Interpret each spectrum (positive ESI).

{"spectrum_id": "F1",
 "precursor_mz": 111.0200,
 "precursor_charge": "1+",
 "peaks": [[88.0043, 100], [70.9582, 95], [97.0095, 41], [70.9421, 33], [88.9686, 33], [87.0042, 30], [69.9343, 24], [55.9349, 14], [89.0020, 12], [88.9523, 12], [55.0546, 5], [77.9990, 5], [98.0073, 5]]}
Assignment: No annotation. Elutes at 209 s.

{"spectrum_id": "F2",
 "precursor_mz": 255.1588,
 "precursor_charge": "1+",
 "peaks": [[195.1379, 100, "C12H19O2+ loss of C2H4O2"], [109.1014, 20, "C8H13+"], [139.0747, 14, "C8H11O2+"], [57.0704, 12, "C4H9+"], [151.1480, 12, "C11H19+"], [149.1327, 10, "C11H17+"], [137.0959, 8, "C9H13O+"], [167.1426, 7, "C11H19O+ loss of C3H4O3"], [255.1589, 7, "precursor"]]}
Assignment: C14H23O4+; most likely C14H22O4 as [M+H]+. No structure assigned. Elutes at 287 s.

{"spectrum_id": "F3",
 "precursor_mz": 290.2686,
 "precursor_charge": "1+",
 "peaks": [[290.2686, 100, "precursor"], [242.2477, 44, "C15H32NO+ loss of CH4O2"], [88.0757, 10, "C4H10NO+"], [122.0811, 10, "C4H12NO3+"], [74.0602, 7, "C3H8NO+"], [56.0500, 7, "C3H6N+"], [58.0656, 6, "C3H8N+"], [118.0864, 5, "C5H12NO2+"], [243.2512, 3], [57.0703, 3, "C4H9+"], [272.2586, 3, "C16H34NO2+ loss of H2O"], [71.0858, 3, "C5H11+"]]}
Assignment: Composition C16H36NO3+; not identified further. Likely class: Organonitrogen compounds. Elutes at 302 s.

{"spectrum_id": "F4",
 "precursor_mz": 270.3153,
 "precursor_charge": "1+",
 "peaks": [[270.3151, 100, "precursor"], [158.1907, 12, "C10H24N+"], [57.0703, 3, "C4H9+"], [228.8972, 2]]}
Assignment: Composition C18H40N+; not identified further. Likely class: Organonitrogen compounds. Elutes at 357 s.

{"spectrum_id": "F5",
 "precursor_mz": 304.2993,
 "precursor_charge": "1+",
 "peaks": [[304.2993, 100, "precursor"], [91.0543, 59, "C7H7+"], [212.2370, 28, "C14H30N+ loss of C7H8"], [58.0655, 16, "C3H8N+"], [226.8930, 3], [280.8685, 3]]}
Assignment: [M]+ of C21H38N: Benzododecinium, CCCCCCCCCCCC[N+](C)(C)Cc1ccccc1, or an isomer much like it. Likely class: Benzene and substituted derivatives. Elutes at 369 s.
Possible structures for C21H38N [M]+ (probability): Benzododecinium, CCCCCCCCCCCC[N+](C)(C)Cc1ccccc1 (0.96); none of these (0.04)

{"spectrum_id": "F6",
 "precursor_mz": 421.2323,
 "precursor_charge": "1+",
 "peaks": [[421.2321, 100, "precursor"], [146.9818, 45, "C2H5NaO4P+"], [321.1432, 35, "C12H27NaO6P+"], [221.0554, 16, "C6H15NaO5P+"], [203.0437, 6, "C6H13NaO4P+"], [60.9735, 2]]}
Assignment: C18H39NaO7P+; most likely C18H39O7P as [M+Na]+. No structure assigned. Elutes at 391 s.
Possible structures for C18H39O7P [M+Na]+ (probability): Tri(butoxyethyl)phosphate, CCCCOCCOP(=O)(OCCOCCCC)OCCOCCCC (0.17); none of these (0.83)

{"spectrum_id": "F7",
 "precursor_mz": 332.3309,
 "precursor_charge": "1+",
 "peaks": [[332.3308, 100, "precursor"], [91.0542, 60, "C7H7+"], [240.2686, 30, "C16H34N+ loss of C7H8"], [58.0656, 21, "C3H8N+"], [285.8528, 4], [308.8673, 3]]}
Assignment: Composition C23H42N+; not identified further. Likely class: Benzene and substituted derivatives. Elutes at 410 s.

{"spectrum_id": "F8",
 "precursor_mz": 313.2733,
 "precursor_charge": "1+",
 "peaks": [[313.2730, 100, "precursor"], [57.0703, 77, "C4H9+"], [71.0858, 53, "C5H11+"], [85.1015, 38, "C6H13+"], [95.0859, 27, "C7H11+"], [57.0341, 23, "C3H5O+"], [83.0859, 13, "C6H11+"], [97.1016, 10, "C7H13+"], [60.0813, 10], [67.0547, 8, "C5H7+"], [81.0703, 8, "C6H9+"], [123.1174, 7, "C9H15+"], [109.1014, 7, "C8H13+"], [214.0431, 6], [69.0703, 6, "C5H9+"], [55.0548, 6, "C4H7+"], [163.1122, 6, "C11H15O+"], [297.1889, 6]]}
Assignment: Composition C19H37O3+; not identified further. Likely class: Glycerolipids. Elutes at 463 s.

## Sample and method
MS platform: Q Exactive
Sample: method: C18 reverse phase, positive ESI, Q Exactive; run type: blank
Title: ABX 3D Mouse Plates 17-21
